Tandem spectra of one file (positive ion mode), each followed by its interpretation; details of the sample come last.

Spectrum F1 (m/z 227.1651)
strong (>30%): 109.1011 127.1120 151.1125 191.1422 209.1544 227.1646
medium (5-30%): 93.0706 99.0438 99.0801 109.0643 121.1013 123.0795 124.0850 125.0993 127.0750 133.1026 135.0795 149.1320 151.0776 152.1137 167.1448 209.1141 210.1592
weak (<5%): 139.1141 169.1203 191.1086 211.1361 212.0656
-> Composition C13H23O3+; not identified further. Observed at 3.1 min.
Annotated peaks: m/z 93.0706 C7H9+; m/z 99.0438 C5H7O2+; m/z 99.0801 C6H11O+; m/z 109.0643 C7H9O+; m/z 109.1011 C8H13+; m/z 121.1013 C9H13+; m/z 123.0795 C8H11O+; m/z 127.0750 C7H11O2+; m/z 127.1120 C8H15O+; m/z 149.1320 C11H17+ (loss of C2H6O3); m/z 151.1125 C10H15O+ (loss of C3H8O2); m/z 191.1422 C13H19O+ (loss of 2 H2O); m/z 209.1544 C13H21O2+ (loss of H2O); m/z 227.1646 precursor

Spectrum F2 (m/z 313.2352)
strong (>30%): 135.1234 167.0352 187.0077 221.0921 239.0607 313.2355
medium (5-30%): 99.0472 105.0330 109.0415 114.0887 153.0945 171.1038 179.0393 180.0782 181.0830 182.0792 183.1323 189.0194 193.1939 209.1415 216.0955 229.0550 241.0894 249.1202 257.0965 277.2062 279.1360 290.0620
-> No annotation. Observed at 2.0 min.

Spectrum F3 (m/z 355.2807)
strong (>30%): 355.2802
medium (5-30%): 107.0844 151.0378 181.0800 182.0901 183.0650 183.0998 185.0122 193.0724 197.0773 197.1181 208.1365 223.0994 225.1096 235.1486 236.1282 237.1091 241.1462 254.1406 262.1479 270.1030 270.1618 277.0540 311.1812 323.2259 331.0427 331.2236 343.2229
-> No confident match or formula. Observed at 2.1 min.

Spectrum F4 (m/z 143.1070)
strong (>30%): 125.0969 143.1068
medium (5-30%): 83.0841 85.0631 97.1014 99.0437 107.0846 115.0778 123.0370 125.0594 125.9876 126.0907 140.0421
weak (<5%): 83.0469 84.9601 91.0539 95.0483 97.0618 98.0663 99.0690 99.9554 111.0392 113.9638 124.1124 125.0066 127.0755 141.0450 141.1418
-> Composition C8H15O2+; not identified further. Observed at 0.9 min.
Annotated peaks: m/z 91.0539 C7H7+ (loss of CH8O2); m/z 95.0483 C6H7O+ (loss of C2H8O); m/z 97.1014 C7H13+ (loss of CH2O2); m/z 99.0437 C5H7O2+ (loss of C3H8); m/z 107.0846 C8H11+ (loss of 2 H2O); m/z 125.0969 C8H13O+ (loss of H2O); m/z 127.0755 C7H11O2+ (loss of CH4); m/z 143.1068 precursor
Structure candidates for C8H14O2 [M+H]+, most likely first: gamma-Octanolactone, CCCCC1CCC(=O)O1, p=0.21; CCCC1CCCC(=O)O1, p=0.15; 4,6-dimethyloxepan-2-one, CC1COC(=O)CC(C)C1, p=0.12; something else, p=0.52

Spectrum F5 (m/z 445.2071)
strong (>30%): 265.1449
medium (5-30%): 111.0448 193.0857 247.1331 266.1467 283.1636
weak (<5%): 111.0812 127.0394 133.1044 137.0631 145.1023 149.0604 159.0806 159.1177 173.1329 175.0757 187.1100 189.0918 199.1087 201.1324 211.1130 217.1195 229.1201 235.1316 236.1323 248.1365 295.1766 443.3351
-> Level 3: C21H32O10 | [M+H]+ | CC(C=CC1(O)C2(C)COC1(C)CC(OC1OC(CO)C(O)C(O)C1O)C2)=CC(=O)O or isomer. Belongs to Lipids and lipid-like molecules > Prenol lipids. Observed at 2.8 min.
Annotated peaks: m/z 111.0448 C6H7O2+; m/z 159.0806 C11H11O+; m/z 159.1177 C12H15+; m/z 173.1329 C13H17+; m/z 175.0757 C11H11O2+; m/z 189.0918 C12H13O2+; m/z 193.0857 C11H13O3+; m/z 211.1130 C15H15O+; m/z 247.1331 C15H19O3+; m/z 265.1449 C15H21O4+

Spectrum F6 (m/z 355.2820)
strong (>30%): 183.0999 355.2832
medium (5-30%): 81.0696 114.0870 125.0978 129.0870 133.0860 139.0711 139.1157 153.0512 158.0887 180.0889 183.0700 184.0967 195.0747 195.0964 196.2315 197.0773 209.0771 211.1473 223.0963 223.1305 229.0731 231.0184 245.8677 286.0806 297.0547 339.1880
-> No annotation. Observed at 1.0 min.

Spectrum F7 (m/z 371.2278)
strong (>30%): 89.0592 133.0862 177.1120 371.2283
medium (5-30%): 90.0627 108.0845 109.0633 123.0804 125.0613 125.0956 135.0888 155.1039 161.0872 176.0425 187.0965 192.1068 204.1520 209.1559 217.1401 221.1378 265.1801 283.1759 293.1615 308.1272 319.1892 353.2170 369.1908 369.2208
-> Composition C16H35O9+; not identified further. Observed at 2.8 min.
Annotated peaks: m/z 89.0592 C4H9O2+; m/z 123.0804 C8H11O+; m/z 125.0956 C8H13O+; m/z 133.0862 C6H13O3+; m/z 177.1120 C8H17O4+; m/z 187.0965 C9H15O4+; m/z 221.1378 C10H21O5+; m/z 283.1759 C12H27O7+ (loss of C4H8O2); m/z 353.2170 C16H33O8+ (loss of H2O); m/z 371.2283 precursor

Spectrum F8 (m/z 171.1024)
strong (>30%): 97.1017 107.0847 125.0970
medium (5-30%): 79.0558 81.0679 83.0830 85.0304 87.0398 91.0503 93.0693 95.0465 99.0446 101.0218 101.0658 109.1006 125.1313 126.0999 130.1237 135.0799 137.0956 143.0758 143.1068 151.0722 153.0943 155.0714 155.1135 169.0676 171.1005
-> Composition C9H15O3+; not identified further. Observed at 3.3 min.
Annotated peaks: m/z 93.0693 C7H9+ (loss of C2H6O3); m/z 97.1017 C7H13+ (loss of C2H2O3); m/z 99.0446 C5H7O2+ (loss of C4H8O); m/z 107.0847 C8H11+ (loss of CH2O2 + H2O); m/z 109.1006 C8H13+ (loss of CH2O3); m/z 125.0970 C8H13O+ (loss of CH2O2); m/z 135.0799 C9H11O+ (loss of 2 H2O); m/z 143.1068 C8H15O2+ (loss of CO); m/z 171.1005 precursor

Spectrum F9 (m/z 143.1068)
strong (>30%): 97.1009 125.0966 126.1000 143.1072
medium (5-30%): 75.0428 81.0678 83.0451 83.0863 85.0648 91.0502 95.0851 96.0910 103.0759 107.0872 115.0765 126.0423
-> Likely formula C8H14O2 ([M+H]+, ion C8H15O2+). Likely class: Lactones. Observed at 2.8 min.
Annotated peaks: m/z 83.0863 C6H11+ (loss of C2H4O2); m/z 85.0648 C5H9O+ (loss of C3H6O); m/z 95.0851 C7H11+ (loss of CH4O2); m/z 97.1009 C7H13+ (loss of CH2O2); m/z 103.0759 C5H11O2+ (loss of C3H4); m/z 125.0966 C8H13O+ (loss of H2O); m/z 143.1072 precursor
Structure candidates for C8H14O2 [M+H]+, most likely first: CCCC1CCCC(=O)O1, p=0.20; gamma-Octanolactone, CCCCC1CCC(=O)O1, p=0.12; something else, p=0.68

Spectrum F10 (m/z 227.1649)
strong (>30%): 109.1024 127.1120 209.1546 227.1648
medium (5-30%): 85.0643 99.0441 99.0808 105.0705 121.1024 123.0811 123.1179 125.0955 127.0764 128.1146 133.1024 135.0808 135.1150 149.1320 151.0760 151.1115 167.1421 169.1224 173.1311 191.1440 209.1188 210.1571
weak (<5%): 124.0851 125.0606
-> Likely formula C13H22O3 ([M+H]+, ion C13H23O3+). Observed at 3.2 min.
Annotated peaks: m/z 85.0643 C5H9O+; m/z 99.0441 C5H7O2+; m/z 99.0808 C6H11O+; m/z 105.0705 C8H9+; m/z 123.0811 C8H11O+; m/z 123.1179 C9H15+; m/z 125.0606 C7H9O2+; m/z 125.0955 C8H13O+; m/z 127.0764 C7H11O2+; m/z 127.1120 C8H15O+; m/z 149.1320 C11H17+ (loss of C2H6O3); m/z 151.1115 C10H15O+ (loss of C3H8O2); m/z 167.1421 C11H19O+ (loss of C2H4O2); m/z 169.1224 C10H17O2+ (loss of C3H6O); m/z 191.1440 C13H19O+ (loss of 2 H2O); m/z 209.1546 C13H21O2+ (loss of H2O); m/z 227.1648 precursor

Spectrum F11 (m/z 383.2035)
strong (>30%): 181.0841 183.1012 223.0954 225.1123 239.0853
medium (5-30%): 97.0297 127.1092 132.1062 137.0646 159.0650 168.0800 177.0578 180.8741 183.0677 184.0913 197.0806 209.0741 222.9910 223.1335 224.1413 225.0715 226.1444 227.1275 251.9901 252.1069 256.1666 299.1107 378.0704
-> Unassigned. Observed at 2.0 min.

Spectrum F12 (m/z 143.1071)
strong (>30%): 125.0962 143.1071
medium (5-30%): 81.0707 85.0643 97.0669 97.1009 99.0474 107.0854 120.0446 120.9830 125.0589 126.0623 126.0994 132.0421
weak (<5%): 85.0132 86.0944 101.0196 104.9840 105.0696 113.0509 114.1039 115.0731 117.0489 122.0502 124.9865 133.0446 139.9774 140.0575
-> Composition C8H15O2+; not identified further. Observed at 0.9 min.
Annotated peaks: m/z 81.0707 C6H9+ (loss of C2H6O2); m/z 85.0643 C5H9O+ (loss of C3H6O); m/z 97.1009 C7H13+ (loss of CH2O2); m/z 107.0854 C8H11+ (loss of 2 H2O); m/z 125.0962 C8H13O+ (loss of H2O); m/z 143.1071 precursor
Structure candidates for C8H14O2 [M+H]+, most likely first: CCCC1CCCC(=O)O1, p=0.10; 4,6-dimethyloxepan-2-one, CC1COC(=O)CC(C)C1, p=0.10; 9-oxabicyclo[3.3.1]nonan-2-ol, OC1CCC2CCCC1O2, p=0.09; 7-ethyloxepan-2-one, CCC1CCCCC(=O)O1, p=0.03; something else, p=0.68

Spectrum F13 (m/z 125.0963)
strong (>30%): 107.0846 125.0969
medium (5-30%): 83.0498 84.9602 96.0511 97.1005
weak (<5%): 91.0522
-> Composition C8H13O+; not identified further. Observed at 2.8 min.
Annotated peaks: m/z 83.0498 C5H7O+ (loss of C3H6); m/z 97.1005 C7H13+ (loss of CO); m/z 107.0846 C8H11+ (loss of H2O); m/z 125.0969 precursor

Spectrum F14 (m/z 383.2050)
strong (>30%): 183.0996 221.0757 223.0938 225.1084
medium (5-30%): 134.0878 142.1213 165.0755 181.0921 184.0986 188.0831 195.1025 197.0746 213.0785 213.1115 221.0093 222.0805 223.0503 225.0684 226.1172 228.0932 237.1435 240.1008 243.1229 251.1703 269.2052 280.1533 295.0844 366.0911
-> Unassigned. Observed at 1.4 min.

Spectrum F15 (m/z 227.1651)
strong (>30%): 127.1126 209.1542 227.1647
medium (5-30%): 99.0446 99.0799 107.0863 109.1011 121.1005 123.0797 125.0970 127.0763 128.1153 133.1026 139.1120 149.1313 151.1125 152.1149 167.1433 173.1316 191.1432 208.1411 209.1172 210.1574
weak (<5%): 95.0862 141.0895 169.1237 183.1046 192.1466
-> Composition C13H23O3+; not identified further. Observed at 3.2 min.
Annotated peaks: m/z 95.0862 C7H11+; m/z 99.0446 C5H7O2+; m/z 99.0799 C6H11O+; m/z 107.0863 C8H11+; m/z 109.1011 C8H13+; m/z 121.1005 C9H13+; m/z 123.0797 C8H11O+; m/z 125.0970 C8H13O+; m/z 127.0763 C7H11O2+; m/z 127.1126 C8H15O+; m/z 139.1120 C9H15O+ (loss of C4H8O2); m/z 151.1125 C10H15O+ (loss of C3H8O2); m/z 167.1433 C11H19O+ (loss of C2H4O2); m/z 173.1316 C13H17+ (loss of 3 H2O); m/z 191.1432 C13H19O+ (loss of 2 H2O); m/z 209.1542 C13H21O2+ (loss of H2O); m/z 227.1647 precursor

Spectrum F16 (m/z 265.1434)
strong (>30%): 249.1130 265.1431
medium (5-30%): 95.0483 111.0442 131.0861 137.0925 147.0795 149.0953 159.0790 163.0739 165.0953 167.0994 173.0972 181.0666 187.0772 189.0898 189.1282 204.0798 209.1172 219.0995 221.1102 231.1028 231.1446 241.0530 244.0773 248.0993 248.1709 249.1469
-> Composition C15H21O4+; not identified further. Observed at 2.8 min.
Annotated peaks: m/z 95.0483 C6H7O+; m/z 111.0442 C6H7O2+; m/z 131.0861 C10H11+; m/z 147.0795 C10H11O+; m/z 149.0953 C10H13O+; m/z 173.0972 C12H13O+ (loss of C3H8O3); m/z 189.0898 C12H13O2+ (loss of C3H8O2); m/z 189.1282 C13H17O+ (loss of C2H4O3); m/z 209.1172 C12H17O3+ (loss of C3H4O); m/z 231.1028 C14H15O3+ (loss of CH6O); m/z 249.1130 C14H17O4+ (loss of CH4); m/z 265.1431 precursor

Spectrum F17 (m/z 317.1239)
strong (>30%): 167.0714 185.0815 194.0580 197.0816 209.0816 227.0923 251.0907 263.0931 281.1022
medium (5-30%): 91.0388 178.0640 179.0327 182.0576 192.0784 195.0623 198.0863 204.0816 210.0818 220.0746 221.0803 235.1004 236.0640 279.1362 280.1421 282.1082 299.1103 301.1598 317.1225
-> Composition C14H21O8+; not identified further. Possibly formed in the source. Observed at 2.7 min.
Annotated peaks: m/z 91.0388 C3H7O3+; m/z 167.0714 C9H11O3+; m/z 182.0576 C9H10O4+•; m/z 185.0815 C9H13O4+; m/z 192.0784 C11H12O3+•; m/z 194.0580 C10H10O4+•; m/z 197.0816 C10H13O4+; m/z 209.0816 C11H13O4+; m/z 221.0803 C12H13O4+ (loss of C2H8O4); m/z 227.0923 C11H15O5+ (loss of C3H6O3); m/z 251.0907 C13H15O5+ (loss of CH6O3); m/z 263.0931 C14H15O5+ (loss of 3 H2O); m/z 281.1022 C14H17O6+ (loss of 2 H2O); m/z 317.1225 precursor

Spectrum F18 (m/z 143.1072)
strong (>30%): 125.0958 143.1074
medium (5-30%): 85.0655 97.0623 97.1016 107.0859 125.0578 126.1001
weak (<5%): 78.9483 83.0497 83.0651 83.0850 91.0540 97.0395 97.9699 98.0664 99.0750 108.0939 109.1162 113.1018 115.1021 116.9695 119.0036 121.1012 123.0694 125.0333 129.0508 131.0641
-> Composition C8H15O2+; not identified further. Observed at 1.5 min.
Annotated peaks: m/z 83.0497 C5H7O+ (loss of C3H8O); m/z 83.0850 C6H11+ (loss of C2H4O2); m/z 85.0655 C5H9O+ (loss of C3H6O); m/z 91.0540 C7H7+ (loss of CH8O2); m/z 97.1016 C7H13+ (loss of CH2O2); m/z 107.0859 C8H11+ (loss of 2 H2O); m/z 125.0958 C8H13O+ (loss of H2O); m/z 143.1074 precursor
Structure candidates for C8H14O2 [M+H]+, most likely first: gamma-Octanolactone, CCCCC1CCC(=O)O1, p=0.20; 4,6-dimethyloxepan-2-one, CC1COC(=O)CC(C)C1, p=0.13; CCCC1CCCC(=O)O1, p=0.11; something else, p=0.56

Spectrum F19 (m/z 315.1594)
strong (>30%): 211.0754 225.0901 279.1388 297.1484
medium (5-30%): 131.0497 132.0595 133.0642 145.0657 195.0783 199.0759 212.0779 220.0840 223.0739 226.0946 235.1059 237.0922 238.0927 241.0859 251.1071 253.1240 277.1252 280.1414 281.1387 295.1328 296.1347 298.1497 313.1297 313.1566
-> Composition C19H23O4+; not identified further. Observed at 3.1 min.
Annotated peaks: m/z 131.0497 C9H7O+; m/z 133.0642 C9H9O+; m/z 145.0657 C10H9O+; m/z 199.0759 C13H11O2+; m/z 211.0754 C14H11O2+; m/z 225.0901 C15H13O2+ (loss of C4H10O2); m/z 237.0922 C16H13O2+ (loss of C3H10O2); m/z 241.0859 C15H13O3+ (loss of C4H10O); m/z 251.1071 C17H15O2+ (loss of C2H8O2); m/z 253.1240 C17H17O2+ (loss of C2H6O2); m/z 279.1388 C19H19O2+ (loss of 2 H2O); m/z 297.1484 C19H21O3+ (loss of H2O)

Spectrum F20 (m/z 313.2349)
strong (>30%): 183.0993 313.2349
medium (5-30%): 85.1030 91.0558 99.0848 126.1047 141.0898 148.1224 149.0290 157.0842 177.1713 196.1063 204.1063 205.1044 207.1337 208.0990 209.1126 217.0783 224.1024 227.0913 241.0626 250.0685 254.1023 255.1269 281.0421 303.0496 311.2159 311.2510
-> Unknown. Observed at 1.3 min.

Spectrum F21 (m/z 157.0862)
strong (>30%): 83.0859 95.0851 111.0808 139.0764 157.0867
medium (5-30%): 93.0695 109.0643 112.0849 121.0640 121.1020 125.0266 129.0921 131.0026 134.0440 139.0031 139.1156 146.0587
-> Composition C8H13O3+; not identified further. Observed at 3.0 min.
Annotated peaks: m/z 83.0859 C6H11+ (loss of C2H2O3); m/z 93.0695 C7H9+ (loss of CH2O2 + H2O); m/z 95.0851 C7H11+ (loss of CH2O3); m/z 109.0643 C7H9O+ (loss of CH4O2); m/z 111.0808 C7H11O+ (loss of CH2O2); m/z 121.0640 C8H9O+ (loss of 2 H2O); m/z 139.0764 C8H11O2+ (loss of H2O); m/z 157.0867 precursor
Structure candidates, most likely first: Suberic acid, O=C(O)CCCCCCC(=O)O as [M+H-H2O]+, p=0.14; 3,3,5-trimethyloxane-2,6-dione, CC1CC(C)(C)C(=O)OC1=O as [M+H]+, p=0.07; 3,3,5,5-tetramethyloxolane-2,4-dione, CC1(C)OC(=O)C(C)(C)C1=O as [M+H]+, p=0.04; something else, p=0.75

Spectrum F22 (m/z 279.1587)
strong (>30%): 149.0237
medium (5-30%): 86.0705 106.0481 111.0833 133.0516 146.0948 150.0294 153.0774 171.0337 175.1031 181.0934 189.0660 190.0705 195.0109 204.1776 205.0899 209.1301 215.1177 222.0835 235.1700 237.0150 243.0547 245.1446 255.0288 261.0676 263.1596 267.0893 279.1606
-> Composition C16H23O4+; not identified further. Likely class: Benzene and substituted derivatives. Observed at 1.7 min.
Annotated peaks: m/z 149.0237 C8H5O3+; m/z 235.1700 C15H23O2+ (loss of CO2); m/z 279.1606 precursor
Structure candidates for C16H22O4 [M+H]+, most likely first: Dibutyl phthalate, CCCCOC(=O)c1ccccc1C(=O)OCCCC, p=0.16; Octyl hydrogen phthalate, CCCCCCCCOC(=O)c1ccccc1C(=O)O, p=0.03; Butyl isobutyl phthalate, CCCCOC(=O)c1ccccc1C(=O)OCC(C)C, p=0.03; something else, p=0.78

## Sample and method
Listed for the study as a whole: Homo sapiens, environmental samples
Acquired on: maXis
Preparation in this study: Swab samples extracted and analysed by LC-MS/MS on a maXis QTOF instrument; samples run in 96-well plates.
Sample: material: house floor surface
Data set: Amazon skin and environmental samples
